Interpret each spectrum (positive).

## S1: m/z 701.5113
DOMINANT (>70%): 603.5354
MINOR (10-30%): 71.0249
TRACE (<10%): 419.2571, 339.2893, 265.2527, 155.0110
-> C39H74O8P+; most likely C39H73O8P as [M+H]+. No structure assigned. Likely class: Glycerophospholipids. (p = 0.99). RT 21.6 min.
Assigned peaks: 603.5354 = C39H71O4+ (loss of H3PO4); 339.2893 = C21H39O3+; 265.2527 = C18H33O+

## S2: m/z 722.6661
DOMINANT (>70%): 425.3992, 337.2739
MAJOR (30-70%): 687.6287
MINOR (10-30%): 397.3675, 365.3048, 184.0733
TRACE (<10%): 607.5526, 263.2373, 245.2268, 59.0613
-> diacylglycerol; DG 18:2_24:0; C45H84O5; [M+NH4]+. RT 21.6 min.
Assigned peaks: 687.6287 = C45H83O4+ (loss of H2O + NH3); 425.3992 = C27H53O3+; 397.3675 = C25H49O3+; 365.3048 = C23H41O3+; 337.2739 = C21H37O3+; 263.2373 = C18H31O+; 245.2268 = C18H29+

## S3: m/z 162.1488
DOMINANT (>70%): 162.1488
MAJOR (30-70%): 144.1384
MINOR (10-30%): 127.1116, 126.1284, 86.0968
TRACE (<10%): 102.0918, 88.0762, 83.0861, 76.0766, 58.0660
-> Ion formula C8H20NO2+; adduct and structure open. (p = 0.99). RT 21.7 min.
Assigned peaks: 162.1488 = C8H20NO2+ precursor; 144.1384 = C8H18NO+ (loss of H2O); 127.1116 = C8H15O+ (loss of H2O + NH3); 126.1284 = C8H16N+ (loss of 2 H2O); 102.0918 = C5H12NO+ (loss of C3H8O); 86.0968 = C5H12N+ (loss of C3H8O2); 83.0861 = C6H11+ (loss of C2H9NO2); 76.0766 = C3H10NO+ (loss of C5H10O); 58.0660 = C3H8N+

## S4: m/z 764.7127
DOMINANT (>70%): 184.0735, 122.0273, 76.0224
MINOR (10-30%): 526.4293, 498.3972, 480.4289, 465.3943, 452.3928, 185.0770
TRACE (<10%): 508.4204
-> Unassigned. RT 21.7 min.

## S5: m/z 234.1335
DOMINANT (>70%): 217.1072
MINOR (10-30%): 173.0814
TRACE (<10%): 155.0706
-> Ion formula C10H20NO5+; adduct and structure open. (p = 1.00). RT 21.8 min.
Assigned peaks: 217.1072 = C10H17O5+ (loss of NH3); 173.0814 = C8H13O4+ (loss of C2H7NO); 155.0706 = C8H11O3+ (loss of C2H9NO2)

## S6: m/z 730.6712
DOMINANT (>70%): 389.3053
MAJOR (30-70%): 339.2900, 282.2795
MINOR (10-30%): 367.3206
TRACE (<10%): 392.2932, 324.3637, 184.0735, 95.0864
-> Ion formula C47H88NO4+; adduct and structure open. Likely class: Glycerolipids. (p = 0.90). RT 21.8 min.
Assigned peaks: 389.3053 = C25H41O3+; 367.3206 = C23H43O3+; 339.2900 = C21H39O3+; 324.3637 = C22H46N+; 282.2795 = C18H36NO+

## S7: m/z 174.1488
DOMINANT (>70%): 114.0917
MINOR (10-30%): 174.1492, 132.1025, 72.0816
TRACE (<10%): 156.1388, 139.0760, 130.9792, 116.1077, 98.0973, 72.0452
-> C9H20NO2+; most likely C9H19NO2 as [M+H]+. No structure assigned. (p = 0.98). RT 21.8 min.
Ranked candidates for C9H19NO2 [M+H]+: CC(=O)CC(C)NC(C)(C)CO (in silico): 14%; not listed: 86%
Assigned peaks: 174.1492 = C9H20NO2+ precursor; 156.1388 = C9H18NO+ (loss of H2O); 132.1025 = C6H14NO2+ (loss of C3H6); 114.0917 = C6H12NO+ (loss of C3H8O); 72.0816 = C4H10N+; 72.0452 = C3H6NO+

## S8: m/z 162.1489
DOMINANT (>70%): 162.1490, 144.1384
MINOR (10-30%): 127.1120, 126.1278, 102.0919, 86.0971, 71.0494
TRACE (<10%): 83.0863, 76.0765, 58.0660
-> Ion formula C8H20NO2+; adduct and structure open. (p = 0.99). RT 21.8 min.
Assigned peaks: 162.1490 = C8H20NO2+ precursor; 144.1384 = C8H18NO+ (loss of H2O); 127.1120 = C8H15O+ (loss of H2O + NH3); 126.1278 = C8H16N+ (loss of 2 H2O); 102.0919 = C5H12NO+ (loss of C3H8O); 86.0971 = C5H12N+ (loss of C3H8O2); 83.0863 = C6H11+ (loss of C2H9NO2); 76.0765 = C3H10NO+ (loss of C5H10O); 71.0494 = C4H7O+ (loss of C4H13NO); 58.0660 = C3H8N+

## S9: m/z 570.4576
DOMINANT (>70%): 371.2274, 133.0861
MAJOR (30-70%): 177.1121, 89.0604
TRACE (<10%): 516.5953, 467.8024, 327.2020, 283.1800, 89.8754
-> C29H64NO9+; most likely C29H60O9 as [M+NH4]+. No structure assigned. (p = 0.93). RT 21.8 min.
Ranked candidates for C29H60O9 [M+NH4]+: CCCCCCCCCCCC(C)OCCOCCOCCOCCOCCOCCOCCOCCO: 23%; CCCCCCCCCCCCCOCCOCCOCCOCCOCCOCCOCCOCCO: 6%; CCCCCCC(CCCCCC)OCCOCCOCCOCCOCCOCCOCCOCCO (in silico): 3%; not listed: 68%
Assigned peaks: 371.2274 = C16H35O9+; 327.2020 = C14H31O8+; 177.1121 = C8H17O4+; 133.0861 = C6H13O3+; 89.0604 = C4H9O2+

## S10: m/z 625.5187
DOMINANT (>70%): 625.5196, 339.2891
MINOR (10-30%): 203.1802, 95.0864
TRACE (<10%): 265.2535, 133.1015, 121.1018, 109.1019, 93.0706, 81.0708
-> C41H69O4+; most likely C41H70O5 as [M+H-H2O]+. No structure assigned. Likely class: Glycerolipids. (p = 0.92). RT 21.9 min.
Assigned peaks: 625.5196 = C41H69O4+ precursor; 339.2891 = C21H39O3+; 265.2535 = C18H33O+; 203.1802 = C15H23+; 133.1015 = C10H13+; 121.1018 = C9H13+; 109.1019 = C8H13+; 95.0864 = C7H11+; 93.0706 = C7H9+; 81.0708 = C6H9+

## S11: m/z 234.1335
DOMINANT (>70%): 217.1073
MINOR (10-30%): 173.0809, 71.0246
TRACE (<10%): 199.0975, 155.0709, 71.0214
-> Lactone G (AA-DEG), O=C1CCCCC(=O)OCCOCCO1 or a close isomer (C10H16O5, [M+NH4]+). (p = 0.94). RT 22.0 min.
Ranked candidates for C10H16O5 [M+NH4]+: Lactone G (AA-DEG), O=C1CCCCC(=O)OCCOCCO1: 45%; not listed: 55%
Assigned peaks: 217.1073 = C10H17O5+ (loss of NH3); 173.0809 = C8H13O4+ (loss of C2H7NO)

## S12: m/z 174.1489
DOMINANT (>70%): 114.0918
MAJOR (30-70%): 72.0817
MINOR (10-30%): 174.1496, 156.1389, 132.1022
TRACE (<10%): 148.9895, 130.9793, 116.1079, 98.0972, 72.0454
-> C9H20NO2+; most likely C9H19NO2 as [M+H]+. No structure assigned. (p = 0.98). RT 22.0 min.
Ranked candidates for C9H19NO2 [M+H]+: CC(=O)CC(C)NC(C)(C)CO (in silico): 14%; not listed: 86%
Assigned peaks: 174.1496 = C9H20NO2+ precursor; 156.1389 = C9H18NO+ (loss of H2O); 132.1022 = C6H14NO2+ (loss of C3H6); 116.1079 = C6H14NO+ (loss of C3H6O); 114.0918 = C6H12NO+ (loss of C3H8O); 98.0972 = C6H12N+ (loss of C3H8O2); 72.0817 = C4H10N+; 72.0454 = C3H6NO+

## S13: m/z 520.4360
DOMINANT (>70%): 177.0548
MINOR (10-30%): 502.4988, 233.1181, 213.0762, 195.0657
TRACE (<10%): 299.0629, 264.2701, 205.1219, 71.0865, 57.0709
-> C32H58NO4+; most likely C32H54O4 as [M+NH4]+. No structure assigned. (p = 0.93). RT 22.0 min.
Assigned peaks: 233.1181 = C14H17O3+; 195.0657 = C10H11O4+; 177.0548 = C10H9O3+; 57.0709 = C4H9+

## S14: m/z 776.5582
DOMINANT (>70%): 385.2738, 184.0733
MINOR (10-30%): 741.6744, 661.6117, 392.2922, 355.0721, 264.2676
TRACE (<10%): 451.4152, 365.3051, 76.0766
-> Ion formula C45H79NO7P+; adduct and structure open. Likely class: Glycerophospholipids. (p = 1.00). RT 22.0 min.
Assigned peaks: 451.4152 = C29H55O3+; 392.2922 = C20H43NO4P+; 385.2738 = C25H37O3+; 365.3051 = C23H41O3+; 264.2676 = C18H34N+; 76.0766 = C3H10NO+

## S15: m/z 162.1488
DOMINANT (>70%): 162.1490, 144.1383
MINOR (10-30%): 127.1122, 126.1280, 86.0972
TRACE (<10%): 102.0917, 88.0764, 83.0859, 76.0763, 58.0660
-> Ion formula C8H20NO2+; adduct and structure open. (p = 0.99). RT 22.0 min.
Assigned peaks: 162.1490 = C8H20NO2+ precursor; 144.1383 = C8H18NO+ (loss of H2O); 127.1122 = C8H15O+ (loss of H2O + NH3); 126.1280 = C8H16N+ (loss of 2 H2O); 102.0917 = C5H12NO+ (loss of C3H8O); 86.0972 = C5H12N+ (loss of C3H8O2); 83.0859 = C6H11+ (loss of C2H9NO2); 76.0763 = C3H10NO+ (loss of C5H10O); 58.0660 = C3H8N+

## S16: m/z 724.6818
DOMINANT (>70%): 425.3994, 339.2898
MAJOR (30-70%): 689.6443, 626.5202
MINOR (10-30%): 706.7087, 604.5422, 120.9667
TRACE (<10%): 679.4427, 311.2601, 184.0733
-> Fragments are those of a diacylglycerol. Mass fits DG 18:1_24:0, C45H86O5, as [M+NH4]+. RT 22.1 min.
Assigned peaks: 689.6443 = C45H85O4+ (loss of H2O + NH3); 425.3994 = C27H53O3+; 339.2898 = C21H39O3+

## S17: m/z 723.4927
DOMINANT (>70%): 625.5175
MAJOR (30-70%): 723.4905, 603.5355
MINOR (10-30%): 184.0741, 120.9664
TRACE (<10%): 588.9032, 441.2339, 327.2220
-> C39H73NaO8P+; most likely C39H73O8P as [M+Na]+. No structure assigned. Likely class: Glycerophospholipids. (p = 0.97). RT 22.1 min.
Assigned peaks: 723.4905 = C39H73NaO8P+ precursor; 625.5175 = C39H70NaO4+ (loss of H3PO4); 603.5355 = C37H72NaO4+

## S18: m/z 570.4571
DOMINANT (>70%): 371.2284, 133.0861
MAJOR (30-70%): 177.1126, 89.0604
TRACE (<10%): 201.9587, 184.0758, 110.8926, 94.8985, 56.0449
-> C29H64NO9+; most likely C29H60O9 as [M+NH4]+. No structure assigned. (p = 0.92). RT 22.2 min.
Ranked candidates for C29H60O9 [M+NH4]+: CCCCCCCCCCCC(C)OCCOCCOCCOCCOCCOCCOCCOCCO: 23%; CCCCCCCCCCCCCOCCOCCOCCOCCOCCOCCOCCOCCO: 6%; CCCCCCC(CCCCCC)OCCOCCOCCOCCOCCOCCOCCOCCO (in silico): 3%; not listed: 68%
Assigned peaks: 371.2284 = C16H35O9+; 177.1126 = C8H17O4+; 133.0861 = C6H13O3+; 89.0604 = C4H9O2+

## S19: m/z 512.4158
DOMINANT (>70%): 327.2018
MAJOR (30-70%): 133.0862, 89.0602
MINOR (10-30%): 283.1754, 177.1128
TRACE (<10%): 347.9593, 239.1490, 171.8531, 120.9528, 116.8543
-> C26H58NO8+; most likely C26H54O8 as [M+NH4]+. No structure assigned. Likely class: Organooxygen compounds. (p = 0.95). RT 22.2 min.
Ranked candidates for C26H54O8 [M+NH4]+: Dodecylheptaglycol, CCCCCCCCCCCCOCCOCCOCCOCCOCCOCCOCCO: 18%; CCCCCCCCCCC(C)OCCOCCOCCOCCOCCOCCOCCO (in silico): 7%; CCCCCCCC(CCCC)OCCOCCOCCOCCOCCOCCOCCO: 6%; not listed: 69%
Assigned peaks: 327.2018 = C14H31O8+; 283.1754 = C12H27O7+; 239.1490 = C10H23O6+; 177.1128 = C8H17O4+; 133.0862 = C6H13O3+; 89.0602 = C4H9O2+

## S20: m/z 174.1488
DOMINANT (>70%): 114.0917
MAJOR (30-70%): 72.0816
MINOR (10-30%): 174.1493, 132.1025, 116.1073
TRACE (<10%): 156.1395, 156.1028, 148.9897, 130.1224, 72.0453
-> C9H20NO2+; most likely C9H19NO2 as [M+H]+. No structure assigned. (p = 0.97). RT 22.2 min.
Ranked candidates for C9H19NO2 [M+H]+: CC(=O)CC(C)NC(C)(C)CO (in silico): 14%; not listed: 86%
Assigned peaks: 174.1493 = C9H20NO2+ precursor; 132.1025 = C6H14NO2+ (loss of C3H6); 116.1073 = C6H14NO+ (loss of C3H6O); 114.0917 = C6H12NO+ (loss of C3H8O); 72.0816 = C4H10N+; 72.0453 = C3H6NO+

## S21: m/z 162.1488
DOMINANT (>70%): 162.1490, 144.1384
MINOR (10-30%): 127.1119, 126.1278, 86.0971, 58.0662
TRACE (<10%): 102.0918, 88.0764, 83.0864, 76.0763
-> Ion formula C8H20NO2+; adduct and structure open. (p = 0.99). RT 22.2 min.
Assigned peaks: 162.1490 = C8H20NO2+ precursor; 144.1384 = C8H18NO+ (loss of H2O); 127.1119 = C8H15O+ (loss of H2O + NH3); 126.1278 = C8H16N+ (loss of 2 H2O); 102.0918 = C5H12NO+ (loss of C3H8O); 86.0971 = C5H12N+ (loss of C3H8O2); 76.0763 = C3H10NO+ (loss of C5H10O)

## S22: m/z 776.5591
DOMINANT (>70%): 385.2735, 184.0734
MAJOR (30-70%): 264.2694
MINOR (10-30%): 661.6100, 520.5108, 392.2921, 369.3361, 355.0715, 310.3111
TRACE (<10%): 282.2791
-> Ion formula C45H79NO7P+; adduct and structure open. Likely class: Glycerophospholipids. (p = 1.00). RT 22.2 min.
Assigned peaks: 520.5108 = C34H66NO2+; 392.2921 = C20H43NO4P+; 385.2735 = C25H37O3+; 369.3361 = C23H45O3+; 310.3111 = C20H40NO+; 282.2791 = C18H36NO+; 264.2694 = C18H34N+

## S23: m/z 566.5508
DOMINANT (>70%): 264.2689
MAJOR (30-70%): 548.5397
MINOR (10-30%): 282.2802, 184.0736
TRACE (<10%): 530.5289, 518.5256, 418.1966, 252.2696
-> Lipid: Cer 18:1;O2/18:0 (C36H71NO3, [M+H]+). RT 22.2 min.
Assigned peaks: 548.5397 = C36H70NO2+ (loss of H2O); 530.5289 = C36H68NO+ (loss of 2 H2O); 282.2802 = C18H36NO+; 264.2689 = C18H34N+; 252.2696 = C17H34N+

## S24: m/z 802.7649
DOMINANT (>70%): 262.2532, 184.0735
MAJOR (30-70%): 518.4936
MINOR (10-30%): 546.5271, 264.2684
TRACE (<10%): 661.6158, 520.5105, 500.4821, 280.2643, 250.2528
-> No annotation. RT 22.2 min.

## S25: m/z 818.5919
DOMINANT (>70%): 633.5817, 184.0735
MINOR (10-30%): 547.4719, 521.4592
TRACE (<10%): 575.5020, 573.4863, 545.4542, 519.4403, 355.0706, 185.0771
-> phosphatidylserine; PS 38:1; C44H84NO10P; [M+H]+. RT 22.2 min.
Assigned peaks: 633.5817 = C41H77O4+; 575.5020 = C37H67O4+; 573.4863 = C37H65O4+; 547.4719 = C35H63O4+; 521.4592 = C33H61O4+; 519.4403 = C33H59O4+

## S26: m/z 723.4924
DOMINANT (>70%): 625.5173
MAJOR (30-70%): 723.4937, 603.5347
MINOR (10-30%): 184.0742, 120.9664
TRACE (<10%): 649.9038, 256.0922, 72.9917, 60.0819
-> C39H73NaO8P+; most likely C39H73O8P as [M+Na]+. No structure assigned. Likely class: Glycerophospholipids. (p = 0.97). RT 22.3 min.
Assigned peaks: 723.4937 = C39H73NaO8P+ precursor; 625.5173 = C39H70NaO4+ (loss of H3PO4); 603.5347 = C37H72NaO4+

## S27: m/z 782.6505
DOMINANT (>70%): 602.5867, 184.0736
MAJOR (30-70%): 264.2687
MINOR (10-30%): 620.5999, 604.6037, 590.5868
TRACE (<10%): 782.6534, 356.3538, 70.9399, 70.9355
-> [M+H]+ of HexCer 18:1;O2/22:1, C46H87NO8 (rule-based lipid annotation). RT 22.3 min.
Assigned peaks: 782.6534 = C46H88NO8+ precursor; 620.5999 = C40H78NO3+; 604.6037 = C40H78NO2+; 602.5867 = C40H76NO2+; 590.5868 = C39H76NO2+; 356.3538 = C22H46NO2+; 264.2687 = C18H34N+

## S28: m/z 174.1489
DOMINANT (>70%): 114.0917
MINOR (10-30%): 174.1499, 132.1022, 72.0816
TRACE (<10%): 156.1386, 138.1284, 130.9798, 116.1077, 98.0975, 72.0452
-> C9H20NO2+; most likely C9H19NO2 as [M+H]+. No structure assigned. (p = 0.98). RT 22.4 min.
Ranked candidates for C9H19NO2 [M+H]+: CC(=O)CC(C)NC(C)(C)CO (in silico): 14%; not listed: 86%
Assigned peaks: 174.1499 = C9H20NO2+ precursor; 156.1386 = C9H18NO+ (loss of H2O); 132.1022 = C6H14NO2+ (loss of C3H6); 116.1077 = C6H14NO+ (loss of C3H6O); 114.0917 = C6H12NO+ (loss of C3H8O); 98.0975 = C6H12N+ (loss of C3H8O2); 72.0816 = C4H10N+; 72.0452 = C3H6NO+

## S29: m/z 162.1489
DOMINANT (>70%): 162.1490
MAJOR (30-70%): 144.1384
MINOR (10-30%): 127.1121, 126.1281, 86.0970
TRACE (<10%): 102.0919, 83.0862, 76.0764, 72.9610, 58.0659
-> Ion formula C8H20NO2+; adduct and structure open. (p = 0.99). RT 22.4 min.
Assigned peaks: 162.1490 = C8H20NO2+ precursor; 144.1384 = C8H18NO+ (loss of H2O); 127.1121 = C8H15O+ (loss of H2O + NH3); 126.1281 = C8H16N+ (loss of 2 H2O); 102.0919 = C5H12NO+ (loss of C3H8O); 86.0970 = C5H12N+ (loss of C3H8O2); 83.0862 = C6H11+ (loss of C2H9NO2); 76.0764 = C3H10NO+ (loss of C5H10O); 58.0659 = C3H8N+

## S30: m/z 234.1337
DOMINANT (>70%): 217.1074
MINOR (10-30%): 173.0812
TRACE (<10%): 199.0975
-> Ion formula C10H20NO5+; adduct and structure open. (p = 1.00). RT 22.4 min.
Assigned peaks: 217.1074 = C10H17O5+ (loss of NH3); 173.0812 = C8H13O4+ (loss of C2H7NO)

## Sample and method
Sample origin: Mus musculus
MS platform: Q Exactive
Study design: LC-MS/MS data from mouse whole brain lipid extracts and lipid standard mixes were acquired to support FDR-controlled metabolite annotation for imaging mass spectrometry. The runs differ mainly in collision energy and sample type (brain extract vs standard mix).
Material: whole brain
Extract: chloroform lipid extract, 3x diluted
Genotype: wild type
Dataset: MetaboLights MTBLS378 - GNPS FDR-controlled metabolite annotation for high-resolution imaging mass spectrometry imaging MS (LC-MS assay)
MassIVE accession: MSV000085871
